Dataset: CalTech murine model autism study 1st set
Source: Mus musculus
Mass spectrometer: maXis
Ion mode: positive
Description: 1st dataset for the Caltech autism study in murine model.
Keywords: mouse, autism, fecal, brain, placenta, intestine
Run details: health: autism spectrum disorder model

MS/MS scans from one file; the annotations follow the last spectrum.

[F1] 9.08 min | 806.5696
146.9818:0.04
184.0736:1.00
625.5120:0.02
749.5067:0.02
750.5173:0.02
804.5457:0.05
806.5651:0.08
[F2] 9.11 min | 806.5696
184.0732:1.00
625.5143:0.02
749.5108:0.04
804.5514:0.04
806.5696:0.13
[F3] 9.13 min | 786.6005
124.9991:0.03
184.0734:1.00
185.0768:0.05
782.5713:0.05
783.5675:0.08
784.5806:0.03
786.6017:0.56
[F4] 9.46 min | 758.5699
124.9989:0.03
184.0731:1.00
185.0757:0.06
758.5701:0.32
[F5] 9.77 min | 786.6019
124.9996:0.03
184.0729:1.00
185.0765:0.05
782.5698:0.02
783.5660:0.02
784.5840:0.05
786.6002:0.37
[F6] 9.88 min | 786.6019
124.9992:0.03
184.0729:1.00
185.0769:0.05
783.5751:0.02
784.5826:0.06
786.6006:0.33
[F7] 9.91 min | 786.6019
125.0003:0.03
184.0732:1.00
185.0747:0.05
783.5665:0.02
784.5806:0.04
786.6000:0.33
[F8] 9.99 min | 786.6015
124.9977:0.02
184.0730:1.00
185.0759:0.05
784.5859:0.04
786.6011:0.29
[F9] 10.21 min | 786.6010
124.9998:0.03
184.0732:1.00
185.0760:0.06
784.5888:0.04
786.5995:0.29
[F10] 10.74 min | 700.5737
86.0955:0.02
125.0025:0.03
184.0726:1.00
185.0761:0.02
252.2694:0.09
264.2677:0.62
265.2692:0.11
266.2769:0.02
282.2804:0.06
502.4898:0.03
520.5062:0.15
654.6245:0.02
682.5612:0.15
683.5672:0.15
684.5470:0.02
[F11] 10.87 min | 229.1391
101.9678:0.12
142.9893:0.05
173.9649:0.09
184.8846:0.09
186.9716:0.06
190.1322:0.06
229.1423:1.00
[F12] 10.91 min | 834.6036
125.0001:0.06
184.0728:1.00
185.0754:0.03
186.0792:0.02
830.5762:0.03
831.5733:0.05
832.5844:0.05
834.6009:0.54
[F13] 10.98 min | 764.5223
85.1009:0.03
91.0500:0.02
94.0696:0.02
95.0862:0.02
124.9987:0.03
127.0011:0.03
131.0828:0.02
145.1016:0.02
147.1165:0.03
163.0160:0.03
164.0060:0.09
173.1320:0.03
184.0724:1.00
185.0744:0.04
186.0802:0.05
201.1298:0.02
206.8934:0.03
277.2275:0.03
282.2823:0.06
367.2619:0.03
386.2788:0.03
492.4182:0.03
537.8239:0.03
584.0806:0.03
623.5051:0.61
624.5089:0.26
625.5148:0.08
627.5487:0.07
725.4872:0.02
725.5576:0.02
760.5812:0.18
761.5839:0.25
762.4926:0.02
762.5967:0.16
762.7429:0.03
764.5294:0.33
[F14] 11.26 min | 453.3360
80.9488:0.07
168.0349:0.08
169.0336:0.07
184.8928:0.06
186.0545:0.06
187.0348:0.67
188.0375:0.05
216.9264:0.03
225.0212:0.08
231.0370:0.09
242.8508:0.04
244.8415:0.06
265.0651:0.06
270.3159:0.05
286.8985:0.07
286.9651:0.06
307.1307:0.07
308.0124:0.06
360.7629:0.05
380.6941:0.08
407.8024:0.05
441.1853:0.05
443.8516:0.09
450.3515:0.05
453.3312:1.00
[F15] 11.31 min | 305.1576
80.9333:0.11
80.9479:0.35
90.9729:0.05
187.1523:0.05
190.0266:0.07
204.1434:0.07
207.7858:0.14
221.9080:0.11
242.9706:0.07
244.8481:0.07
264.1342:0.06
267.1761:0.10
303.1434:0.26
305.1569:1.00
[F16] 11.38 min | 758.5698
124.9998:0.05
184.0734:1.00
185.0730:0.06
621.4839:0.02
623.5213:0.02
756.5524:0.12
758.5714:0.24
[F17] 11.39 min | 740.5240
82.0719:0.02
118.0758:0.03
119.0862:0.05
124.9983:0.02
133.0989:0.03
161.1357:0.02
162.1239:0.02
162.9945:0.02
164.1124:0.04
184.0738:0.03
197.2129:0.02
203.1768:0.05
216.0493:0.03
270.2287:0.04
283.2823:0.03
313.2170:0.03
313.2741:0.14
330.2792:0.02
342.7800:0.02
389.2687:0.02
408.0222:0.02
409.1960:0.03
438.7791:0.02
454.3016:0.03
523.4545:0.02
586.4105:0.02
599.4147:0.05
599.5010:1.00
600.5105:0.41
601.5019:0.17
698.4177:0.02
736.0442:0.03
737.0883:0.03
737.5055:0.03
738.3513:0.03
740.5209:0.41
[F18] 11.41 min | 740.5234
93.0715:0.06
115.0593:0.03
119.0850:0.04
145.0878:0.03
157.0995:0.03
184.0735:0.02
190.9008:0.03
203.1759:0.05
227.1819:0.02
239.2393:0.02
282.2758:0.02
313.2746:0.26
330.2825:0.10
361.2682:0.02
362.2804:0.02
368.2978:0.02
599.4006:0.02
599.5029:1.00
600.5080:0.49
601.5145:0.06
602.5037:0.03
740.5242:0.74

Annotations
F1 (806.5696): Likely formula C46H80NO8P ([M+H]+, ion C46H81NO8P+). Likely class: Glycerophospholipids. Estimated probability 0.92.
Peak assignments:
  806.5651 C46H81NO8P+ precursor
  184.0736 C5H15NO4P+
F2 (806.5696): PC 38:6, C46H80NO8P, [M+H]+; phosphatidylcholine by its class-specific fragments. Sum composition; the individual chains are not resolved.
Peak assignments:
  806.5696 C46H81NO8P+ precursor
  184.0732 C5H15NO4P+
F3 (786.6005): phosphatidylcholine; PC 36:2; C44H84NO8P; [M+H]+. Only the total of carbons and double bonds is known.
Peak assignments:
  786.6017 C44H85NO8P+ precursor
  184.0734 C5H15NO4P+
F4 (758.5699): Fragments are those of a phosphatidylcholine. Mass fits PC 34:2, C42H80NO8P, as [M+H]+.
Peak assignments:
  758.5701 C42H81NO8P+ precursor
  184.0731 C5H15NO4P+
F5 (786.6019): Level 3: PC 36:2 | C44H84NO8P | [M+H]+.
Peak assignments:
  786.6002 C44H85NO8P+ precursor
  184.0729 C5H15NO4P+
F6 (786.6019): Level 3: PC 36:2 | C44H84NO8P | [M+H]+.
Peak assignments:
  786.6006 C44H85NO8P+ precursor
  184.0729 C5H15NO4P+
F7 (786.6019): PC 36:2, C44H84NO8P, [M+H]+; phosphatidylcholine by its class-specific fragments.
Peak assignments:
  786.6000 C44H85NO8P+ precursor
  184.0732 C5H15NO4P+
F8 (786.6015): Level 3: PC 36:2 | C44H84NO8P | [M+H]+.
Peak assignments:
  786.6011 C44H85NO8P+ precursor
  184.0730 C5H15NO4P+
F9 (786.6010): phosphatidylcholine; PC 36:2; C44H84NO8P; [M+H]+.
Peak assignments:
  786.5995 C44H85NO8P+ precursor
  184.0732 C5H15NO4P+
F10 (700.5737): Lipid: HexCer 18:1;O2/16:0 (C40H77NO8, [M+H]+).
Peak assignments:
  682.5612 C40H76NO7+ (H2O lost)
  520.5062 C34H66NO2+
  264.2677 C18H34N+
F11 (229.1391): No confident match or formula.
F12 (834.6036): [M+H]+ of PC 40:6, C48H84NO8P. Estimated probability 0.97.
Peak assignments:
  834.6009 C48H85NO8P+ precursor
  184.0728 C5H15NO4P+
  125.0001 C2H6O4P+
F13 (764.5223): The ion is C43H75NO8P+. Likely class: Glycerophospholipids. Estimated probability 0.99.
Peak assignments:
  764.5294 C43H75NO8P+ precursor
  184.0724 C5H15NO4P+
F14 (453.3360): Not annotated.
F15 (305.1576): Unassigned.
F16 (758.5698): [M+H]+ of PC 34:2, C42H80NO8P (rule-based lipid annotation).
Peak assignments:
  758.5714 C42H81NO8P+ precursor
  184.0734 C5H15NO4P+
  124.9998 C2H6O4P+
F17 (740.5240): phosphatidylethanolamine; PE 36:4; C41H74NO8P; [M+H]+.
Peak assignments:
  740.5209 C41H75NO8P+ precursor
  600.5105 C35H71NO4P+
  599.5010 C39H67O4+
  119.0862 C9H11+
F18 (740.5234): Lipid: PE 36:4 (C41H74NO8P, [M+H]+).
Peak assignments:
  740.5242 C41H75NO8P+ precursor
  599.5029 C39H67O4+
  313.2746 C22H35N+•
